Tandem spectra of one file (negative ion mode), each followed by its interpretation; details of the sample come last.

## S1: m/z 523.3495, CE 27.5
523.349(100)(C26H51O10- (precursor))  362.300(3)  361.296(36)(C20H41O5-)  271.047(4)  179.056(4)(C6H11O6-)  169.014(7)(C7H5O5-)  167.035(4)(C8H7O4-)  161.045(6)(C6H9O5-)  151.004(4)  125.025(8)(C6H5O3-)  123.009(4)  119.035(12)(C4H7O4-)  113.025(17)(C5H5O3-)  111.009(6)(C5H3O3-)  101.025(31)(C4H5O3-)  99.009(3)(C4H3O3-)  95.014(5)(C5H3O2-)  89.025(24)(C3H5O3-)  87.009(3)(C3H3O3-)  85.030(17)(C4H5O2-)  83.014(6)(C4H3O2-)  80.965(6)  73.030(8)(C3H5O2-)  72.993(3)(C2HO3-)  71.014(40)(C3H3O2-)  61.988(13)  59.014(47)(C2H3O2-)  57.035(5)(C3H5O-)
-> Ion formula C26H51O10-; adduct and structure open. Confidence 0.97.

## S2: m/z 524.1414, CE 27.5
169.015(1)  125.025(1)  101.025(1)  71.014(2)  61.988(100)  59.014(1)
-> Level 4: C23H26NO13-.

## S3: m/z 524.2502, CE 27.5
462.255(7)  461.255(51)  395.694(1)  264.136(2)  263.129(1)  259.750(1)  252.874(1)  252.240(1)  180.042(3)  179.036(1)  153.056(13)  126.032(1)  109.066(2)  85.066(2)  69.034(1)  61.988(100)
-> No annotation.

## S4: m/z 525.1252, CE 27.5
508.119(4)  507.114(46)(C23H23O13-)  496.118(4)  495.114(40)(C22H23O13-)  331.068(5)(C13H15O10-)  314.060(3)  313.056(57)(C13H13O9-)  300.999(4)  271.046(40)(C11H11O8-)  241.035(5)(C10H9O7-)  211.025(32)(C9H7O6-)  169.014(100)(C7H5O5-)  168.006(8)  165.019(4)  151.004(8)  149.061(3)  140.011(3)  139.004(4)  138.032(2)  137.025(3)  134.037(3)  125.025(70)(C6H5O3-)  123.009(11)  113.024(2)  107.014(11)  101.024(3)  71.014(8)(C3H3O2-)  59.014(5)(C2H3O2-)
-> C23H25O14-; most likely C23H26O14 as [M-H]-. No structure assigned. Confidence 0.98.

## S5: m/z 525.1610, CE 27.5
525.162(100)(C24H29O13- (precursor))  373.152(1)  315.124(2)  313.056(3)  211.025(2)(C9H7O6-)  181.088(4)  179.072(4)  169.014(25)(C7H5O5-)  168.007(3)(C7H4O5-•)  167.071(6)(C9H11O3-)  165.056(2)  151.004(10)  149.061(2)(C9H9O2-)  146.037(1)  141.019(2)(C6H5O4-)  140.012(2)  139.004(4)  134.038(1)  125.025(20)(C6H5O3-)  123.009(12)  113.025(1)(C5H5O3-)  111.009(2)(C5H3O3-)  107.014(4)  101.025(3)(C4H5O3-)  95.014(2)(C5H3O2-)  85.030(2)(C4H5O2-)  71.014(5)(C3H3O2-)  59.014(5)(C2H3O2-)
-> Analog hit: Eucalmaidin B | CC(C)(O)C1CC=C(C(=O)OCC2OC(Oc3c(O)cc(C(=O)O)cc3O)C(O)C(O)C2O)CC1 | [M-H]- | delta +27.9949 | +CO. That gives C24H30O13 ([M-H]-). The formula is firmer than the structure.

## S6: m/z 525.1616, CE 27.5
525.162(100)(C24H29O13- (precursor))  363.109(2)  315.089(1)  313.056(5)(C13H13O9-)  300.998(2)  275.020(2)  271.046(3)  211.025(2)(C9H7O6-)  181.087(7)  169.014(33)(C7H5O5-)  168.006(2)  167.035(2)(C8H7O4-)  165.056(2)  151.004(11)  150.033(2)  140.012(2)  139.004(4)  125.025(23)(C6H5O3-)  123.009(14)  113.025(2)(C5H5O3-)  111.009(2)(C5H3O3-)  107.014(5)  101.024(3)(C4H5O3-)  95.014(3)(C5H3O2-)  85.030(2)(C4H5O2-)  79.019(2)(C5H3O-)  71.014(4)(C3H3O2-)  59.014(2)(C2H3O2-)
-> Level 3: related to the [M-H]- ion of Eucalmaidin B, CC(C)(O)C1CC=C(C(=O)OCC2OC(Oc3c(O)cc(C(=O)O)cc3O)C(O)C(O)C2O)CC1, with +CO (+27.9949 Da). So [M-H]- of C24H30O13. Treat the relationship as a lead only.

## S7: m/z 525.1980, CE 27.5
525.198(100)(C25H33O12- (precursor))  508.192(2)  507.187(16)(C25H31O11-)  481.208(14)(C24H33O10-)  374.191(2)  373.187(22)(C18H29O8-)  271.046(4)(C11H11O8-)  211.025(4)(C9H7O6-)  169.014(23)(C7H5O5-)  168.006(5)(C7H4O5-•)  151.004(10)  141.020(2)(C6H5O4-)  140.012(5)(C6H4O4-•)  139.004(6)  125.025(20)(C6H5O3-)  123.009(17)  113.025(4)(C5H5O3-)  111.009(3)(C5H3O3-)  107.014(4)  101.024(9)(C4H5O3-)  96.960(7)  95.014(3)(C5H3O2-)  89.024(3)(C3H5O3-)  85.030(6)(C4H5O2-)  83.014(3)(C4H3O2-)  73.030(4)(C3H5O2-)  71.014(9)(C3H3O2-)  59.014(9)(C2H3O2-)
-> C25H33O12-; most likely C25H34O12 as [M-H]-. No structure assigned. Confidence 0.98.

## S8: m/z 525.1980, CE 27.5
525.197(100)(C25H33O12- (precursor))  507.188(14)(C25H31O11-)  482.211(4)  481.208(19)(C24H33O10-)  374.189(3)  373.186(24)(C18H29O8-)  271.046(14)(C11H11O8-)  211.024(16)(C9H7O6-)  169.014(32)(C7H5O5-)  168.007(7)(C7H4O5-•)  151.004(9)  140.011(5)(C6H4O4-•)  139.004(9)  136.988(3)  125.025(26)(C6H5O3-)  124.017(3)(C6H4O3-•)  123.009(20)  119.035(4)(C4H7O4-)  113.025(5)(C5H5O3-)  111.009(3)(C5H3O3-)  107.014(7)  101.025(7)(C4H5O3-)  95.014(3)(C5H3O2-)  89.024(9)(C3H5O3-)  85.029(4)(C4H5O2-)  72.993(3)(C2HO3-)  71.014(11)(C3H3O2-)  59.014(17)(C2H3O2-)
-> C25H33O12-; most likely C25H34O12 as [M-H]-. No structure assigned. Confidence 0.98.

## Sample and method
Source given for the study: Syzygium hancei
Mass spectrometer: Q Exactive
Title: Reference metabolome of Syzygium hancei, several tissues, redundant spectra removed
